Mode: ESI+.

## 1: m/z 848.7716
medium (5-30%) | 67.055 [C5H7+] / 69.071 [C5H9+] / 71.086 [C5H11+] / 85.102 [C6H13+] / 89.060 / 97.102 [C7H13+] / 109.102 [C8H13+] / 111.117 [C8H15+] / 121.102 / 123.117 / 135.117 / 137.133 [C10H17+] / 149.133 / 237.221 [C16H29O+] / 265.253 [C18H33O+] / 603.537 [C39H71O4+]
tall (>30%) | 81.071 [C6H9+] / 83.086 [C6H11+] / 95.086 [C7H11+] / 549.489 [C35H65O4+] / 575.504 [C37H67O4+] / 577.520 [C37H69O4+]
Interpretation: Lipid: TG 50:2 (C53H98O6, [M+NH4]+). RT 5 s. Energy setting: 27.5.

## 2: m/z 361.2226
medium (5-30%) | 157.014 [C6H5O5+] / 245.139
tall (>30%) | 129.019 [C5H5O4+] / 185.081 [C9H13O4+]
Interpretation: C18H32O7, seen as [M+H]+. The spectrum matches Tributyl citrate, CCCCOC(=O)CC(O)(CC(=O)OCCCC)C(=O)OCCCC (MSI level 2). (Organic acids and derivatives / Carboxylic acids and derivatives). RT 22 s. Energy setting: 27.5.

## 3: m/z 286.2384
medium (5-30%) | 57.071 [C4H9+] / 58.066 / 71.086 [C5H11+] / 80.949 / 81.071 [C6H9+] / 95.086 [C7H11+] / 109.102 [C8H13+] / 121.102 / 123.117 / 135.081 [C9H11O+] / 141.128 [C9H17O+] / 149.097 [C10H13O+] / 155.143 [C10H19O+] / 173.154 [C10H21O2+] / 205.195 [C15H25+] / 215.180 [C16H23+] / 226.181 [C13H24NO2+] / 233.190 [C16H25O+] / 269.213 [C16H29O3+]
tall (>30%) | 96.964 / 223.206 [C15H27O+] / 251.201 [C16H27O2+]
Interpretation: Composition C16H32NO3+; not identified further. RT 18 s. Energy setting: 27.5.

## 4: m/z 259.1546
short (<5%) | 185.081 [C9H13O4+] / 189.076 [C8H13O5+]
medium (5-30%) | 259.152
tall (>30%) | 129.019 [C5H5O4+]
Interpretation: Ion C13H23O5+, likely [M+H]+ of C13H22O5; structure open. Class: Keto acids and derivatives. RT 30 s. Energy setting: 27.5.
Candidates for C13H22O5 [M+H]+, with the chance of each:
bis(2-methylpropyl) 3-oxopentanedioate, CC(C)COC(=O)CC(=O)CC(=O)OCC(C)C, p=7%
dibutyl 3-oxopentanedioate, CCCCOC(=O)CC(=O)CC(=O)OCCCC, p=7%
dibutyl 2-acetylpropanedioate, CCCCOC(=O)C(C(C)=O)C(=O)OCCCC, p=6%
bis(2-methylpropyl) 2-acetylpropanedioate, CC(=O)C(C(=O)OCC(C)C)C(=O)OCC(C)C, p=5%
other, p=75%

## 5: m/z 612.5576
medium (5-30%) | 57.071 [C4H9+] / 71.086 [C5H11+] / 73.029 [C3H5O2+] / 81.071 [C6H9+] / 83.086 [C6H11+] / 85.102 [C6H13+] / 89.060 / 95.086 [C7H11+] / 97.102 [C7H13+] / 109.102 [C8H13+] / 121.102 / 123.117 / 133.086 / 135.117 / 164.921 / 177.112 / 350.893 / 548.941
tall (>30%) | 96.965 / 313.274 [C19H37O3+] / 339.290 [C21H39O3+] / 577.519
Interpretation: Head-group and chain ions give diacylglycerol: DG 16:0_18:1, C37H70O5, [M+NH4]+. Chain lengths come from the fragments; sn-positions and double-bond positions are open. RT 8 s. Energy setting: 27.5.

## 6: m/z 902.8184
short (<5%) | 71.086 [C5H11+] / 89.060 / 107.086 [C8H11+]
medium (5-30%) | 67.055 [C5H7+] / 69.071 [C5H9+] / 81.071 [C6H9+] / 83.086 [C6H11+] / 95.086 [C7H11+] / 97.102 [C7H13+] / 109.102 [C8H13+] / 111.117 [C8H15+] / 121.102 / 123.117 / 135.117 / 149.133 / 151.149 [C11H19+] / 247.243 [C18H31+] / 265.253 [C18H33O+] / 339.290
tall (>30%) | 603.536 [C39H71O4+]
Interpretation: triacylglycerol; TG 54:3; C57H104O6; [M+NH4]+. Only the total of carbons and double bonds is known. RT 8 s. Energy setting: 27.5.

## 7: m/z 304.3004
short (<5%) | 82.946 / 90.977 / 96.964 / 106.951 / 111.117 [C8H15+] / 126.113 / 150.093 / 164.921
medium (5-30%) | 58.066 [C3H8N+] / 91.055 [C7H7+] / 182.118 / 212.238 [C14H30N+]
tall (>30%) | 304.301 [precursor]
Interpretation: [M]+ of C21H38N: Benzododecinium, CCCCCCCCCCCC[N+](C)(C)Cc1ccccc1, or an isomer much like it. Class: Benzene and substituted derivatives. RT 17 s. Energy setting: 27.5.
Candidates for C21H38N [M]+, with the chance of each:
Benzododecinium, CCCCCCCCCCCC[N+](C)(C)Cc1ccccc1, p=98%
other, p=2%

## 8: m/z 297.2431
medium (5-30%) | 69.071 [C5H9+] / 93.070 [C7H9+] / 97.102 [C7H13+] / 107.086 [C8H11+] / 149.133 / 153.128 [C10H17O+] / 164.921 / 166.917 / 183.138 [C11H19O2+]
tall (>30%) | 57.071 [C4H9+] / 67.055 [C5H7+] / 71.086 [C5H11+] / 81.071 [C6H9+] / 83.086 [C6H11+] / 95.086 [C7H11+] / 109.102 [C8H13+] / 121.102 / 123.117 / 135.117 / 261.222 [C18H29O+] / 279.232 [C18H31O2+] / 297.241 [precursor]
Interpretation: Composition C18H33O3+; not identified further. RT 37 s. Energy setting: 27.5.

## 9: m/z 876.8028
short (<5%) | 137.133 [C10H17+] / 239.237 [C16H31O+]
medium (5-30%) | 67.055 [C5H7+] / 69.071 [C5H9+] / 71.086 [C5H11+] / 81.071 [C6H9+] / 83.086 [C6H11+] / 85.102 [C6H13+] / 97.102 [C7H13+] / 107.086 [C8H11+] / 109.102 [C8H13+] / 111.117 [C8H15+] / 121.102 / 123.117 / 135.117 / 149.133 / 247.243 [C18H31+] / 265.253 [C18H33O+]
tall (>30%) | 95.086 [C7H11+] / 577.520 [C37H69O4+] / 603.536 [C39H71O4+]
Interpretation: Lipid: TG 52:2 (C55H102O6, [M+NH4]+). RT 14 s. Energy setting: 27.5.

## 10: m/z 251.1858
short (<5%) | 67.055 [C5H7+] / 119.107 [C6H15O2+] / 233.037
medium (5-30%) | 57.034 [C3H5O+] / 57.071 [C4H9+] / 81.071 [C6H9+] / 83.086 [C6H11+] / 95.050 [C6H7O+] / 95.086 [C7H11+] / 96.964 / 98.985 / 107.086 [C8H11+] / 109.102 [C8H13+] / 117.092 [C6H13O2+] / 121.102 / 133.086 [C6H13O3+] / 149.118 / 153.070 / 159.042
tall (>30%) | 59.050 [C3H7O+] / 89.060 [C4H9O2+] / 101.097 [C6H13O+]
Interpretation: Ion C12H27O5+, likely [M+H]+ of C12H26O5; structure open. RT 14 s. Energy setting: 27.5.

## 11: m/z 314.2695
medium (5-30%) | 83.086 [C6H11+] / 87.045 [C4H7O2+] / 93.071 [C7H9+] / 123.117
tall (>30%) | 57.071 [C4H9+] / 65.921 / 65.923 / 71.086 [C5H11+] / 81.071 [C6H9+] / 89.060 / 90.055 / 91.055 [C7H7+] / 92.058 / 95.086 [C7H11+] / 96.965 / 103.040 [C4H7O3+] / 109.102 [C8H13+] / 121.102 / 133.086 / 149.024 / 267.929 / 279.233 [C18H31O2+]
Interpretation: Composition C18H36NO3+; not identified further. RT 10 s. Energy setting: 27.5.

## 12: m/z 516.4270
short (<5%) | 149.133 / 229.144 / 243.122 / 294.878 / 371.162 / 481.388
medium (5-30%) | 71.086 [C5H11+] / 81.071 [C6H9+] / 85.102 [C6H13+] / 95.086 [C7H11+] / 96.963 / 96.966 / 109.102 [C8H13+] / 145.123 [C8H17O2+] / 155.143 [C10H19O+]
tall (>30%) | 57.071 [C4H9+] / 127.112 [C8H15O+] / 327.253 [C19H35O4+] / 355.285 [C21H39O4+]
Interpretation: Ion C29H58NO6+, likely [M+NH4]+ of C29H54O6; structure open. Class: Glycerolipids. RT 26 s. Energy setting: 27.5.

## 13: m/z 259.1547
medium (5-30%) | 57.071 [C4H9+] / 185.081 [C9H13O4+] / 259.152 [precursor]
tall (>30%) | 129.019 [C5H5O4+]
Interpretation: Ion C13H23O5+, likely [M+H]+ of C13H22O5; structure open. Class: Keto acids and derivatives. RT 10 s. Energy setting: 27.5.
Candidates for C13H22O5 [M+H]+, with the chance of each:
bis(2-methylpropyl) 3-oxopentanedioate, CC(C)COC(=O)CC(=O)CC(=O)OCC(C)C, p=7%
dibutyl 3-oxopentanedioate, CCCCOC(=O)CC(=O)CC(=O)OCCCC, p=7%
dibutyl 2-acetylpropanedioate, CCCCOC(=O)C(C(C)=O)C(=O)OCCCC, p=6%
bis(2-methylpropyl) 2-acetylpropanedioate, CC(=O)C(C(=O)OCC(C)C)C(=O)OCC(C)C, p=5%
other, p=75%

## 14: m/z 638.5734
medium (5-30%) | 57.071 [C4H9+] / 67.055 [C5H7+] / 69.071 [C5H9+] / 81.071 [C6H9+] / 83.086 [C6H11+] / 87.045 [C4H7O2+] / 89.060 / 95.086 [C7H11+] / 96.963 / 97.102 [C7H13+] / 109.102 [C8H13+] / 111.118 [C8H15+] / 121.102 / 135.117 / 247.242 [C18H31+] / 265.253 [C18H33O+] / 393.088 / 526.185 / 557.927
tall (>30%) | 339.290 [C21H39O3+] / 582.247 / 603.535 [C39H71O4+]
Interpretation: [M+NH4]+ of DG 18:1_18:1, C39H72O5 (rule-based lipid annotation). RT 32 s. Energy setting: 27.5.

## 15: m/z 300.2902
short (<5%) | 57.071 [C4H9+] / 69.071 [C5H9+] / 71.086 [C5H11+] / 81.071 [C6H9+] / 85.102 [C6H13+] / 95.086 [C7H11+] / 96.963 / 109.102 [C8H13+] / 149.117 / 177.112 / 180.895 / 219.175 / 232.908 / 247.169 / 265.180 / 283.176
medium (5-30%) | 58.066 [C3H8N+] / 89.060 / 104.071 [C4H10NO2+] / 133.086 / 164.921
tall (>30%) | 300.290 [precursor]
Interpretation: Composition C18H38NO2+; not identified further. RT 26 s. Energy setting: 27.5.

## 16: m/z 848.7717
medium (5-30%) | 67.055 [C5H7+] / 69.071 [C5H9+] / 71.086 [C5H11+] / 83.086 [C6H11+] / 85.102 [C6H13+] / 97.102 [C7H13+] / 111.117 [C8H15+] / 121.102 / 123.117 / 135.117 / 137.133 [C10H17+] / 149.133 / 237.222 [C16H29O+] / 239.238 [C16H31O+] / 265.253 [C18H33O+] / 603.536 [C39H71O4+]
tall (>30%) | 81.071 [C6H9+] / 95.086 [C7H11+] / 109.102 [C8H13+] / 549.489 [C35H65O4+] / 575.505 [C37H67O4+] / 577.520 [C37H69O4+]
Interpretation: triacylglycerol; TG 50:2; C53H98O6; [M+NH4]+. Only the total of carbons and double bonds is known. RT 37 s. Energy setting: 27.5.

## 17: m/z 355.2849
medium (5-30%) | 55.055 [C4H7+] / 69.071 [C5H9+] / 85.102 [C6H13+] / 96.963 / 96.966 / 97.102 [C7H13+] / 103.076 [C5H11O2+] / 121.102 / 123.117 / 133.102 [C10H13+] / 137.133 [C10H17+] / 155.143 [C10H19O+] / 164.921
tall (>30%) | 57.071 [C4H9+] / 67.055 [C5H7+] / 71.086 [C5H11+] / 81.071 [C6H9+] / 83.086 [C6H11+] / 95.086 [C7H11+] / 109.102 [C8H13+] / 127.112 [C8H15O+] / 355.284 [precursor]
Interpretation: Composition C21H39O4+; not identified further. RT 10 s. Energy setting: 27.5.

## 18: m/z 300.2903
short (<5%) | 62.061 [C2H8NO+] / 69.071 [C5H9+] / 71.086 [C5H11+] / 81.070 [C6H9+] / 85.102 [C6H13+] / 87.081 [C5H11O+] / 95.086 [C7H11+] / 149.118 / 175.800 / 177.113 / 180.895 / 228.259 / 265.180 / 283.176
medium (5-30%) | 57.071 [C4H9+] / 58.066 [C3H8N+] / 89.060 / 96.964 / 104.071 [C4H10NO2+] / 133.086 / 164.921
tall (>30%) | 300.290 [precursor]
Interpretation: Composition C18H38NO2+; not identified further. RT 5 s. Energy setting: 27.5.

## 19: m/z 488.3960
medium (5-30%) | 80.949 / 81.071 [C6H9+] / 89.060 / 90.977 / 95.086 [C7H11+] / 96.963 / 96.966 / 109.102 [C8H13+] / 133.086 / 145.123 [C8H17O2+] / 164.921 / 215.128 [C11H19O4+] / 284.851 / 294.879 / 313.274 / 326.176 / 358.151 / 419.181 / 453.356
tall (>30%) | 57.071 [C4H9+] / 127.112 [C8H15O+] / 327.254 [C19H35O4+]
Interpretation: Tentative composition C27H54NO6+. RT 18 s. Energy setting: 27.5.

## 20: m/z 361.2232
medium (5-30%) | 157.013 [C6H5O5+] / 245.139
tall (>30%) | 129.019 [C5H5O4+] / 185.081 [C9H13O4+]
Interpretation: C18H32O7, seen as [M+H]+. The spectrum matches Tributyl citrate, CCCCOC(=O)CC(O)(CC(=O)OCCCC)C(=O)OCCCC (MSI level 2). A positional isomer or stereoisomer could give the same spectrum. Compound class: Organic acids and derivatives > Carboxylic acids and derivatives. RT 1 s. Energy setting: 27.5.

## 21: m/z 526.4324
short (<5%) | 100.130
medium (5-30%) | 57.071 [C4H9+] / 69.071 [C5H9+] / 71.086 [C5H11+] / 85.102 [C6H13+] / 87.045 [C4H7O2+] / 87.081 [C5H11O+] / 90.977 / 96.963 / 107.071 [C4H11O3+] / 107.967 / 149.118 / 164.921 / 177.113 / 220.935 / 283.175 / 327.201 / 374.860 / 393.937 / 464.393
tall (>30%) | 89.060 / 133.086
Interpretation: Ion C27H60NO8+, likely [M+NH4]+ of C27H56O8; structure open. Class: Organooxygen compounds. RT 8 s. Energy setting: 27.5.
Candidates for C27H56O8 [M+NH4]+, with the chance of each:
CCCCCCCCCCCCCOCCOCCOCCOCCOCCOCCOCCO, p=30%
CC(C)CCCCCCCCCCOCCOCCOCCOCCOCCOCCOCCO, p=7%
other, p=63%

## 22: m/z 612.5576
medium (5-30%) | 67.055 [C5H7+] / 69.071 [C5H9+] / 71.086 [C5H11+] / 73.029 [C3H5O2+] / 80.949 / 81.071 [C6H9+] / 85.102 [C6H13+] / 97.102 [C7H13+] / 109.102 [C8H13+] / 133.086 / 149.118 / 164.921 / 288.923 / 361.979 / 442.767
tall (>30%) | 83.086 [C6H11+] / 89.060 / 95.086 [C7H11+] / 96.964 / 313.274 / 339.290 [C21H39O3+] / 577.521 [C37H69O4+]
Interpretation: diacylglycerol; DG 16:0_18:1; C37H70O5; [M+NH4]+. Double-bond positions are not determined. RT 31 s. Energy setting: 27.5.

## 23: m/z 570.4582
medium (5-30%) | 57.071 [C4H9+] / 69.071 [C5H9+] / 71.086 [C5H11+] / 83.086 [C6H11+] / 85.102 [C6H13+] / 87.045 [C4H7O2+] / 87.081 [C5H11O+] / 91.873 / 96.964 / 107.071 [C4H11O3+] / 108.858 / 119.045 / 149.117 / 164.921 / 177.113 [C8H17O4+] / 207.102 [C12H15O3+] / 372.167
tall (>30%) | 89.060 [C4H9O2+] / 133.086 [C6H13O3+]
Interpretation: Ion C29H64NO9+, likely [M+NH4]+ of C29H60O9; structure open. Class: Organooxygen compounds. RT 22 s. Energy setting: 27.5.
Candidates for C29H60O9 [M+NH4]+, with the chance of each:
CCCCCCCCCCCCCOCCOCCOCCOCCOCCOCCOCCOCCO, p=13%
CCCCCCCCCCCC(C)OCCOCCOCCOCCOCCOCCOCCOCCO, p=10%
CCCCCCCCCCOCCOCCOCCOCCOCCOCCOCCOCCOC(C)C, p=5%
CC(C)CCCCCCCCCCOCCOCCOCCOCCOCCOCCOCCOCCO, p=3%
other, p=69%

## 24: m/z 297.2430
medium (5-30%) | 83.086 [C6H11+] / 96.963 / 98.919 / 107.086 [C8H11+] / 133.101 [C10H13+] / 149.096 [C10H13O+] / 161.133 [C12H17+] / 183.138 [C11H19O2+] / 297.240 [precursor]
tall (>30%) | 57.071 [C4H9+] / 67.055 [C5H7+] / 69.071 [C5H9+] / 71.086 [C5H11+] / 81.071 [C6H9+] / 93.071 [C7H9+] / 95.086 [C7H11+] / 97.102 [C7H13+] / 109.102 [C8H13+] / 121.102 / 135.117 / 261.222 [C18H29O+] / 279.233 [C18H31O2+]
Interpretation: Composition C18H33O3+; not identified further. RT 4 s. Energy setting: 27.5.

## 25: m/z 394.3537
medium (5-30%) | 57.071 [C4H9+] / 71.086 [C5H11+] / 74.068 / 78.938 / 80.949 / 85.102 [C6H13+] / 85.968 / 96.963 / 107.071 [C4H11O3+] / 136.062 / 141.879 / 149.117 / 151.097 [C6H15O4+] / 164.921 / 177.113 / 347.154 / 380.451 / 390.341
tall (>30%) | 89.060 / 133.086 / 195.123 [C8H19O5+]
Interpretation: Ion C21H48NO5+, likely [M+NH4]+ of C21H44O5; structure open. Class: Organooxygen compounds. RT 19 s. Energy setting: 27.5.
Candidates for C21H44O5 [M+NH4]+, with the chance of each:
2-[2-[2-(2-tridecoxyethoxy)ethoxy]ethoxy]ethanol, CCCCCCCCCCCCCOCCOCCOCCOCCO, p=30%
2-[2-[2-[2-(11-methyldodecoxy)ethoxy]ethoxy]ethoxy]ethanol, CC(C)CCCCCCCCCCOCCOCCOCCOCCO, p=5%
other, p=65%

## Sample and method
Organism: Homo sapiens
Instrument: Thermo Q Exactive Orbitrap
Study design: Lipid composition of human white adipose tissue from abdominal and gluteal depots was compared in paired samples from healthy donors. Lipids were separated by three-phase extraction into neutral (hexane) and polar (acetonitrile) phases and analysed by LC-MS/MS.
This injection: extract: hexane phase (neutral lipids); material: adipose tissue; clinical group: healthy; chromatography: Reversed phase; Thermo Accucore C18 (150 x 2.1mm,2.6um); sample source: Abdominal WAT
Project: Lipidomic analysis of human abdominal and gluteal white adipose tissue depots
